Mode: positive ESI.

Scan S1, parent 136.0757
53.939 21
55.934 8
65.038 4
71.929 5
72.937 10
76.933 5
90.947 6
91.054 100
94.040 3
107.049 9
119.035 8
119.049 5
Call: Composition C8H10NO+; not identified further. May be an in-source fragment. RT 1.0 min.
Fragment ions: 65.038: C5H5+ (C3H5NO lost) | 91.054: C7H7+ (CH3NO lost) | 107.049: C7H7O+ (CH3N lost) | 119.049: C8H7O+ (NH3 lost)

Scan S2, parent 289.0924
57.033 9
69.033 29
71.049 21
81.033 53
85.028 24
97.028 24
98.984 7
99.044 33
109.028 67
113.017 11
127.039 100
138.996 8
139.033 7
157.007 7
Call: Composition C12H17O8+; not identified further. RT 0.8 min.
Fragment ions: 57.033: C3H5O+ | 69.033: C4H5O+ | 71.049: C4H7O+ | 81.033: C5H5O+ | 85.028: C4H5O2+ | 97.028: C5H5O2+ (C7H12O6 lost) | 99.044: C5H7O2+ (C7H10O6 lost) | 109.028: C6H5O2+ (C6H12O6 lost) | 127.039: C6H7O3+ (C6H10O5 lost)

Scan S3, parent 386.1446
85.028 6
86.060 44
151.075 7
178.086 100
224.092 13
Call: Composition C17H24NO9+; not identified further. RT 0.9 min.
Fragment ions: 85.028: C4H5O2+ | 86.060: C4H8NO+ | 151.075: C9H11O2+ | 178.086: C10H12NO2+ | 224.092: C11H14NO4+ (C6H10O5 lost)

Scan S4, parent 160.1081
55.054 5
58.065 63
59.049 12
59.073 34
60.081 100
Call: Composition C6H14N3O2+; not identified further. RT 1.0 min.
Fragment ions: 55.054: C4H7+ (C2H7N3O2 lost) | 58.065: C3H8N+ (C3H6N2O2 lost) | 59.049: C3H7O+ (C3H7N3O lost) | 60.081: C3H10N+ (C3H4N2O2 lost)

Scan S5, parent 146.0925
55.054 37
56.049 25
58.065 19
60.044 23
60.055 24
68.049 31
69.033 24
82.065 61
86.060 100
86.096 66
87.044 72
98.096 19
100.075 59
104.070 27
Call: Composition C5H12N3O2+; not identified further. RT 0.9 min.
Fragment ions: 55.054: C4H7+ (CH5N3O2 lost) | 56.049: C3H6N+ (C2H6N2O2 lost) | 58.065: C3H8N+ (C2H4N2O2 lost) | 60.044: C2H6NO+ (C3H6N2O lost) | 68.049: C4H6N+ (CH6N2O2 lost) | 69.033: C4H5O+ (CH7N3O lost) | 86.060: C4H8NO+ (CH4N2O lost) | 87.044: C4H7O2+ (CH5N3 lost) | 104.070: C4H10NO2+ (CH2N2 lost)

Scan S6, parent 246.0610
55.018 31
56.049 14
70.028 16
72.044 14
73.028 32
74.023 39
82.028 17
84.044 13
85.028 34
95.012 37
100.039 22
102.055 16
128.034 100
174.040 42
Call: Composition C9H12NO7+; not identified further. RT 0.9 min.
Fragment ions: 55.018: C3H3O+ (C6H9NO6 lost) | 56.049: C3H6N+ (C6H6O7 lost) | 70.028: C3H4NO+ (C6H8O6 lost) | 72.044: C3H6NO+ (C6H6O6 lost) | 73.028: C3H5O2+ (C6H7NO5 lost) | 74.023: C2H4NO2+ (C7H8O5 lost) | 82.028: C4H4NO+ (C5H8O6 lost) | 84.044: C4H6NO+ (C5H6O6 lost) | 85.028: C4H5O2+ (C5H7NO5 lost) | 95.012: C5H3O2+ (C4H9NO5 lost) | 100.039: C4H6NO2+ (C5H6O5 lost) | 102.055: C4H8NO2+ (C5H4O5 lost) | 128.034: C5H6NO3+ (C4H6O4 lost) | 174.040: C6H8NO5+ (C3H4O2 lost)

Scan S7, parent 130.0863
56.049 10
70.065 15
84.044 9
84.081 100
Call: Composition C6H12NO2+; not identified further. RT 0.9 min.
Fragment ions: 56.049: C3H6N+ (C3H6O2 lost) | 70.065: C4H8N+ (C2H4O2 lost) | 84.044: C4H6NO+ (C2H6O lost) | 84.081: C5H10N+ (CH2O2 lost)

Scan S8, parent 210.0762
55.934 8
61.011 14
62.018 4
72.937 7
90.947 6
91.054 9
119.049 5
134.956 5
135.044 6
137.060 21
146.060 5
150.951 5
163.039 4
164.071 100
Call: Ion C10H12NO4+, likely [M+H]+ of C10H11NO4; structure open. RT 0.9 min.
Chance of each structure for C10H11NO4 [M+H]+: O=C(O)C1NCCc2cc(O)c(O)cc21, p=18% | O=C(O)C1Cc2cc(O)c(O)cc2CN1, p=11% | other, p=71%
Fragment ions: 91.054: C7H7+ (C3H5NO4 lost) | 119.049: C8H7O+ (C2H5NO3 lost) | 135.044: C8H7O2+ (C2H5NO2 lost) | 137.060: C8H9O2+ (C2H3NO2 lost) | 146.060: C9H8NO+ (CH2O2 + H2O lost) | 164.071: C9H10NO2+ (CH2O2 lost)

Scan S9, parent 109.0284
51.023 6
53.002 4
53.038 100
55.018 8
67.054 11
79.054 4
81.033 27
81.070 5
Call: Composition C6H5O2+; not identified further. RT 0.9 min.
Fragment ions: 51.023: C4H3+ (C2H2O2 lost) | 53.002: C3HO+ (C3H4O lost) | 53.038: C4H5+ (C2O2 lost) | 55.018: C3H3O+ (C3H2O lost) | 81.033: C5H5O+ (CO lost)

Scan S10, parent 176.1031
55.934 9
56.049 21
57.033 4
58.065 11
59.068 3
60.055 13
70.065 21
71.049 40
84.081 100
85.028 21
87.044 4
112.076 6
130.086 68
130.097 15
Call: Ion C6H14N3O3+, likely [M+H]+ of C6H13N3O3; structure open. RT 0.9 min.
Chance of each structure for C6H13N3O3 [M+H]+: 5-Guanidino-2-hydroxypentanoic acid, N=C(N)NCCCC(O)C(=O)O, p=15% | Citrulline, NC(=O)NCCCC(N)C(=O)O, p=4% | CN(CCCC(N)C(=O)O)N=O (in silico), p=4% | other, p=77%
Fragment ions: 56.049: C3H6N+ (C3H8N2O3 lost) | 58.065: C3H8N+ (C3H6N2O3 lost) | 70.065: C4H8N+ (C2H6N2O3 lost) | 71.049: C4H7O+ (C2H7N3O2 lost) | 84.081: C5H10N+ (CH4N2O3 lost) | 85.028: C4H5O2+ (C2H9N3O lost) | 87.044: C4H7O2+ (C2H7N3O lost) | 130.097: C5H12N3O+ (CH2O2 lost)

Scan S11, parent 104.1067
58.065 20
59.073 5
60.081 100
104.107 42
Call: C5H14NO, seen as [M]+; assigned to Choline, C[N+](C)(C)CCO. RT 0.8 min.
Chance of each structure for C5H14NO [M]+: Choline, C[N+](C)(C)CCO, p=93% | other, p=7%
Fragment ions: 58.065: C3H8N+ dimethyliminium | 60.081: C3H10N+ protonated trimethylamine | 104.107: C5H14NO+ (precursor)

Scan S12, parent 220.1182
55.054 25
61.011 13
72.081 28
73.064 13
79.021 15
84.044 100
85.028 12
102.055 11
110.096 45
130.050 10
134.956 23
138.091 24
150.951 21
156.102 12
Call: Ion C9H18NO5+, likely [M+H]+ of C9H17NO5; structure open. RT 0.9 min.
Fragment ions: 55.054: C4H7+ (C5H11NO5 lost) | 72.081: C4H10N+ (C5H8O5 lost) | 73.064: C4H9O+ (C5H9NO4 lost) | 84.044: C4H6NO+ (C5H12O4 lost) | 85.028: C4H5O2+ (C5H13NO3 lost) | 102.055: C4H8NO2+ (C5H10O3 lost) | 110.096: C7H12N+ (C2H6O5 lost) | 130.050: C5H8NO3+ (C4H10O2 lost) | 138.091: C8H12NO+ (CH6O4 lost) | 156.102: C8H14NO2+ (CH2O2 + H2O lost)

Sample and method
Source: Piper
Acquired on: Orbitrap ID-X
Preparation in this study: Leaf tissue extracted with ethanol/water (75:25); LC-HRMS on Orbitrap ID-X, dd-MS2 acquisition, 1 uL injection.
Extract: ethanol/water 75:25
Material: leaf
Method: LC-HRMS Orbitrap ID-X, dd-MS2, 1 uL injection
Dataset: Piper Plants LC-HRMS Screening
Keywords: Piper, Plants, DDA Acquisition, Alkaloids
